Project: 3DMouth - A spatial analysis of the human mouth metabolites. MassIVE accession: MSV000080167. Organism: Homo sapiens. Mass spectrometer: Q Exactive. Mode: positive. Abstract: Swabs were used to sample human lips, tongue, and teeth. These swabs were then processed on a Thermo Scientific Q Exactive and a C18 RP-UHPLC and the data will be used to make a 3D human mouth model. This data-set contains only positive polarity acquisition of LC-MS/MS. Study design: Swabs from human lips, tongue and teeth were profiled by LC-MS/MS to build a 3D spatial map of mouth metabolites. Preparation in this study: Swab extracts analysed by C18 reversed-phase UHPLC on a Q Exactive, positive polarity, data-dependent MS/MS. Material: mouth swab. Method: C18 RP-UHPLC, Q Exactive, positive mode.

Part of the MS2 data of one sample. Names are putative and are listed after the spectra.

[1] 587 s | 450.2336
strong (>30%): 155.0701 [C8H11O3+] 433.2064 [C20H33O10+ (NH3 lost)]
medium (5-30%): 83.0504 [C5H7O+] 111.0444 [C6H7O2+] 129.0563 [C6H9O3+] 156.0759 173.0806 [C8H13O4+] 217.1103 389.1806 [C18H29O9+ (C2H7NO lost)] 434.2092
weak (<5%): 345.1596 433.1496 435.2223
[2] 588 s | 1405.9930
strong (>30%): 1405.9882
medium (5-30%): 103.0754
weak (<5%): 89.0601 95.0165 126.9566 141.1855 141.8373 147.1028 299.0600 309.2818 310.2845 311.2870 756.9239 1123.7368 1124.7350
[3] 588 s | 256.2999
strong (>30%): 256.2995 [C17H38N+ precursor]
medium (5-30%): 144.1746 [C9H22N+]
weak (<5%): 145.1780 186.2217 [C12H28N+ (C5H10 lost)]
[4] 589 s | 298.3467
strong (>30%): 298.3463 [C20H44N+ precursor]
medium (5-30%): 186.2215 [C12H28N+]
weak (<5%): 102.1280 [C6H16N+] 184.2082 186.1983 187.2249 214.2560
[5] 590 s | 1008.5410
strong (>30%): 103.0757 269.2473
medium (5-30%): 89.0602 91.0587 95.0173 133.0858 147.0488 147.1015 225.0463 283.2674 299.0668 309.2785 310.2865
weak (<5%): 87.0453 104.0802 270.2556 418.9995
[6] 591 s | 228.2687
strong (>30%): 228.2684 [C15H34N+ precursor]
medium (5-30%): 116.1436 [C7H18N+]
weak (<5%): 106.0403 110.0715 117.1470 122.0714 146.0708 147.0665 147.0789 148.0868 149.0825 161.0817 187.0978 188.0923 188.1056
[7] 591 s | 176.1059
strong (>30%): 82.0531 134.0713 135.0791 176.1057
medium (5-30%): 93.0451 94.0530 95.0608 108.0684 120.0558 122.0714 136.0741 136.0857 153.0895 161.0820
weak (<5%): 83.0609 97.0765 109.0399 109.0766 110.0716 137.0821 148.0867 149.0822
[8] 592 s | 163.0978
strong (>30%): 81.0453 [C4H5N2+ (C4H6N2 lost)] 122.0714 [C6H8N3+ (C2H3N lost)] 123.0792 136.0868 [C7H10N3+ (HCN lost)] 163.0976 [C8H11N4+ precursor]
medium (5-30%): 82.0530 83.0608 [C4H7N2+ (C4H4N2 lost)] 95.0608 [C5H7N2+ (C3H4N2 lost)] 97.0764 [C5H9N2+ (C3H2N2 lost)] 98.0716 [C4H8N3+ (C4H3N lost)] 107.0606 [C6H7N2+ (C2H4N2 lost)] 120.0558 [C6H6N3+ (C2H5N lost)] 121.0636 121.0762 [C7H9N2+ (CH2N2 lost)] 123.0667 [C5H7N4+ (C3H4 lost)] 123.0919 [C7H11N2+ (CN2 lost)] 124.0869 [C6H10N3+ (C2HN lost)] 140.0818 148.0865
weak (<5%): 109.0763 [C6H9N2+ (C2H2N2 lost)] 110.0717 [C5H8N3+ (C3H3N lost)] 146.0714 [C8H8N3+ (NH3 lost)]
[9] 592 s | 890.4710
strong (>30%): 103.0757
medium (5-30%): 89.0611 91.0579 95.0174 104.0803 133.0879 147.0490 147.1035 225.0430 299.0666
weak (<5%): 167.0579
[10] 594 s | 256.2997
strong (>30%): 256.2996 [C17H38N+ precursor]
medium (5-30%): 144.1746 [C9H22N+]
weak (<5%): 145.1780 186.2216 [C12H28N+ (C5H10 lost)]
[11] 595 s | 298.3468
strong (>30%): 298.3464 [C20H44N+ precursor]
medium (5-30%): 186.2215 [C12H28N+]
weak (<5%): 102.1281 [C6H16N+] 187.2248 214.2532 [C14H32N+ (C6H12 lost)]
[12] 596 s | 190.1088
strong (>30%): 149.0820 [C7H9N4+ (C2H3N lost)] 190.1082 [C9H12N5+ precursor]
medium (5-30%): 80.0500 [C5H6N+] 81.0453 [C4H5N2+] 83.0609 [C4H7N2+] 95.0607 [C5H7N2+ (C4H5N3 lost)] 107.0607 [C6H7N2+ (C3H5N3 lost)] 108.0560 [C5H6N3+ (C4H6N2 lost)] 109.0763 [C6H9N2+ (C3H3N3 lost)] 110.0716 [C5H8N3+ (C4H4N2 lost)] 111.0794 122.0714 [C6H8N3+ (C3H4N2 lost)] 124.0870 [C6H10N3+ (C3H2N2 lost)] 134.0713 [C7H8N3+ (C2H4N2 lost)] 136.0868 [C7H10N3+ (C2H2N2 lost)] 148.0867 [C8H10N3+ (CH2N2 lost)] 150.0890 150.1024 [C8H12N3+ (CN2 lost)] 151.0974 [C7H11N4+ (C2HN lost)] 163.0976 [C8H11N4+ (HCN lost)] 173.0818 [C9H9N4+ (NH3 lost)] 175.0976
[13] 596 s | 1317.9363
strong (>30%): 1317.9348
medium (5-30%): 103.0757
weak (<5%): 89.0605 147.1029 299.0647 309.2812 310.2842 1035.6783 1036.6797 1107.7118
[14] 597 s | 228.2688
strong (>30%): 228.2683 [C15H34N+ precursor]
medium (5-30%): 116.1435 [C7H18N+] 188.1056
weak (<5%): 106.0403 110.0715 117.1470 146.0707 147.0664 147.0788 149.0820 161.0818 187.0975 188.0921 202.1088
[15] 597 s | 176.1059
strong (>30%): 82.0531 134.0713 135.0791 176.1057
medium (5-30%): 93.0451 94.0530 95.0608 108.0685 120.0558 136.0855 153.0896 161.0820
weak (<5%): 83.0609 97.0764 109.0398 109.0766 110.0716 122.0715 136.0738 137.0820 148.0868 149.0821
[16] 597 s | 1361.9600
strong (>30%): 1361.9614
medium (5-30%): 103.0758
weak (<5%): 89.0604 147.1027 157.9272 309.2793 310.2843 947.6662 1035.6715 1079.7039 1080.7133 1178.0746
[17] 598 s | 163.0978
strong (>30%): 81.0453 [C4H5N2+ (C4H6N2 lost)] 82.0531 122.0715 [C6H8N3+ (C2H3N lost)] 123.0792 136.0869 [C7H10N3+ (HCN lost)] 163.0977 [C8H11N4+ precursor]
medium (5-30%): 83.0608 [C4H7N2+ (C4H4N2 lost)] 95.0607 [C5H7N2+ (C3H4N2 lost)] 97.0764 [C5H9N2+ (C3H2N2 lost)] 98.0717 [C4H8N3+ (C4H3N lost)] 107.0607 [C6H7N2+ (C2H4N2 lost)] 120.0558 [C6H6N3+ (C2H5N lost)] 121.0636 121.0763 [C7H9N2+ (CH2N2 lost)] 123.0668 [C5H7N4+ (C3H4 lost)] 124.0869 [C6H10N3+ (C2HN lost)] 140.0817 148.0868
weak (<5%): 80.0373 110.0716 [C5H8N3+ (C3H3N lost)] 123.0916 [C7H11N2+ (CN2 lost)] 146.0710 [C8H8N3+ (NH3 lost)]
[18] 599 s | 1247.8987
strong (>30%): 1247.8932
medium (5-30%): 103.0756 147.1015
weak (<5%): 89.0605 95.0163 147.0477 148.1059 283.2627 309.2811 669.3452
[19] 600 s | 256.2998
strong (>30%): 256.2994 [C17H38N+ precursor]
medium (5-30%): 144.1746 [C9H22N+]
weak (<5%): 145.1781 186.2216 [C12H28N+ (C5H10 lost)]
[20] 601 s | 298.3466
strong (>30%): 298.3465 [C20H44N+ precursor]
medium (5-30%): 186.2215 [C12H28N+]
weak (<5%): 102.1281 [C6H16N+] 187.2248 214.2527 [C14H32N+ (C6H12 lost)]
[21] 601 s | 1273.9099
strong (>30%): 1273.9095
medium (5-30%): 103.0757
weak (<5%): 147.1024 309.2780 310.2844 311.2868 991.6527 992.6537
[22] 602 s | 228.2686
strong (>30%): 228.2683 [C15H34N+ precursor]
medium (5-30%): 116.1435 [C7H18N+]
weak (<5%): 106.0402 117.1468 147.0665 161.0820 187.0977 188.0920 188.1056
[23] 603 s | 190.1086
strong (>30%): 149.0820 [C7H9N4+ (C2H3N lost)] 190.1081 [C9H12N5+ precursor]
medium (5-30%): 80.0500 [C5H6N+] 81.0453 [C4H5N2+] 83.0609 [C4H7N2+] 95.0609 [C5H7N2+ (C4H5N3 lost)] 107.0607 [C6H7N2+ (C3H5N3 lost)] 108.0560 [C5H6N3+ (C4H6N2 lost)] 109.0763 [C6H9N2+ (C3H3N3 lost)] 110.0716 [C5H8N3+ (C4H4N2 lost)] 111.0794 122.0714 [C6H8N3+ (C3H4N2 lost)] 124.0870 [C6H10N3+ (C3H2N2 lost)] 134.0713 [C7H8N3+ (C2H4N2 lost)] 136.0868 [C7H10N3+ (C2H2N2 lost)] 148.0866 [C8H10N3+ (CH2N2 lost)] 150.0889 150.1024 [C8H12N3+ (CN2 lost)] 151.0973 [C7H11N4+ (C2HN lost)] 163.0977 [C8H11N4+ (HCN lost)] 173.0820 [C9H9N4+ (NH3 lost)] 175.0976
[24] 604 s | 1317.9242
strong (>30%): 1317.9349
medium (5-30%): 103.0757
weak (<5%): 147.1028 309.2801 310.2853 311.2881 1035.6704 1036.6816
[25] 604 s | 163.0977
strong (>30%): 81.0453 [C4H5N2+ (C4H6N2 lost)] 122.0715 [C6H8N3+ (C2H3N lost)] 123.0791 136.0869 [C7H10N3+ (HCN lost)] 163.0977 [C8H11N4+ precursor]
medium (5-30%): 82.0531 83.0609 [C4H7N2+ (C4H4N2 lost)] 95.0608 [C5H7N2+ (C3H4N2 lost)] 97.0764 [C5H9N2+ (C3H2N2 lost)] 98.0717 [C4H8N3+ (C4H3N lost)] 107.0607 [C6H7N2+ (C2H4N2 lost)] 120.0558 [C6H6N3+ (C2H5N lost)] 121.0636 121.0762 [C7H9N2+ (CH2N2 lost)] 123.0667 [C5H7N4+ (C3H4 lost)] 123.0919 [C7H11N2+ (CN2 lost)] 124.0869 [C6H10N3+ (C2HN lost)] 140.0818 148.0867
weak (<5%): 109.0763 [C6H9N2+ (C2H2N2 lost)] 110.0716 [C5H8N3+ (C3H3N lost)] 146.0713 [C8H8N3+ (NH3 lost)]

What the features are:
1 (450.2336): Composition C20H36NO10+; not identified further. Likely class: Carboxylic acids and derivatives.
2 (1405.9930): Not annotated.
3 (256.2999): Composition C17H38N+; not identified further. Likely class: Organonitrogen compounds.
4 (298.3467): Composition C20H44N+; not identified further. Likely class: Organonitrogen compounds.
5 (1008.5410): No annotation.
6 (228.2687): Composition C15H34N+; not identified further. Likely class: Organonitrogen compounds.
7 (176.1059): Not annotated.
8 (163.0978): Composition C8H11N4+; not identified further.
9 (890.4710): Unknown.
10 (256.2997): Composition C17H38N+; not identified further. Likely class: Organonitrogen compounds.
11 (298.3468): Composition C20H44N+; not identified further. Likely class: Organonitrogen compounds.
12 (190.1088): Composition C9H12N5+; not identified further.
13 (1317.9363): Unassigned.
14 (228.2688): Composition C15H34N+; not identified further. Likely class: Organonitrogen compounds.
15 (176.1059): Unassigned.
16 (1361.9600): Unassigned.
17 (163.0978): Composition C8H11N4+; not identified further.
18 (1247.8987): Unassigned.
19 (256.2998): Composition C17H38N+; not identified further. Likely class: Organonitrogen compounds.
20 (298.3466): Composition C20H44N+; not identified further. Likely class: Organonitrogen compounds.
21 (1273.9099): Unassigned.
22 (228.2686): Composition C15H34N+; not identified further. Likely class: Organonitrogen compounds.
23 (190.1086): Composition C9H12N5+; not identified further.
24 (1317.9242): Not annotated.
25 (163.0977): Composition C8H11N4+; not identified further.
